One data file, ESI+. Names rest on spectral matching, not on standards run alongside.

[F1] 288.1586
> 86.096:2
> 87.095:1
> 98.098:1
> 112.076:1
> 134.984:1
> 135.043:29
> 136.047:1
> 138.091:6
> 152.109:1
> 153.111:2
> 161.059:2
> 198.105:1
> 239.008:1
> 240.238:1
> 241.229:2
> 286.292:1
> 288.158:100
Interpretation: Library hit: Piperanine; C17H21NO3; [M+H]+; O=C(C=CCCc1ccc2c(c1)OCO2)N1CCCCC1. Isomers are not excluded. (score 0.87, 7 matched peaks). It comes off at 4.8 min.
Peak assignments: 86.096 C5H12N+; 112.076 C6H10NO+ loss of C11H12O2; 138.091 C8H12NO+ loss of C9H10O2; 161.059 C10H9O2+ loss of C7H13NO; 288.158 precursor

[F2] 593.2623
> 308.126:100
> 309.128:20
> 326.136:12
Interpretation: The ion is C34H38N2NaO6+. It comes off at 4.9 min.

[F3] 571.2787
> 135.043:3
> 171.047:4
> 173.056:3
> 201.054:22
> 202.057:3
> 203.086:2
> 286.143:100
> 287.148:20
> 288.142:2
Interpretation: The ion is C34H39N2O6+. Class: Benzodioxoles. It comes off at 5.0 min.
Peak assignments: 201.054 C12H9O3+; 286.143 C17H20NO3+

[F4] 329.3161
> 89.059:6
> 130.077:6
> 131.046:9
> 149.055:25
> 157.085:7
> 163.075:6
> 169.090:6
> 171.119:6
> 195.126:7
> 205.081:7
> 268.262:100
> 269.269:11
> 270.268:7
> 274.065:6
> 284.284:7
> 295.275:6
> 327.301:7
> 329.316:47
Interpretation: C19H41N2O2+; most likely C19H40N2O2 as [M+H]+. No structure assigned. It comes off at 5.6 min.
Peak assignments: 268.262 C17H34NO+ loss of C2H7NO; 295.275 C18H35N2O+ loss of CH6O; 329.316 precursor
Chance of each structure for C19H40N2O2 [M+H]+: 0.29 N,N-dimethyl-3-(tetradecanoylamino)propan-1-amine oxide, CCCCCCCCCCCCCC(=O)NCCC[N+](C)(C)[O-]; 0.03 6-(2-hydroxyethylamino)-N-undecylhexanamide, CCCCCCCCCCCNC(=O)CCCCCNCCO; 0.68 none of these

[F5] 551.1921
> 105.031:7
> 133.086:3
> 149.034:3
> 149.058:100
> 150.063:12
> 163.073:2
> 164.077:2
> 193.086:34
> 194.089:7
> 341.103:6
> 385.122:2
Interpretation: The ion is C30H31O10+. This ion alone may not settle the call. It comes off at 6.0 min.
Peak assignments: 149.058 C9H9O2+; 193.086 C11H13O3+; 341.103 C19H17O6+

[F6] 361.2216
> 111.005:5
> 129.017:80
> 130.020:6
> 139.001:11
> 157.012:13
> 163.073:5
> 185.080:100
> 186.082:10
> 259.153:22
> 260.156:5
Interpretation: [M+H]+ of Tributyl citrate (C18H32O7); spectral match. CCCCOC(=O)CC(O)(CC(=O)OCCCC)C(=O)OCCCC Isomers are not excluded. Compound class: Carboxylic acids and derivatives. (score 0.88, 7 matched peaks). It comes off at 6.3 min.
Peak assignments: 129.017 C5H5O4+; 185.080 C9H13O4+ loss of C9H20O3; 259.153 C13H23O5+ loss of C5H10O2

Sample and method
Organism or sample type: Homo sapiens
Acquired on: maXis
Study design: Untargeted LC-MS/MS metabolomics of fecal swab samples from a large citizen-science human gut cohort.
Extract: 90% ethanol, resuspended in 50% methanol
Material: feces
Title: AmericanGut3K dataset
Tags: Fecal
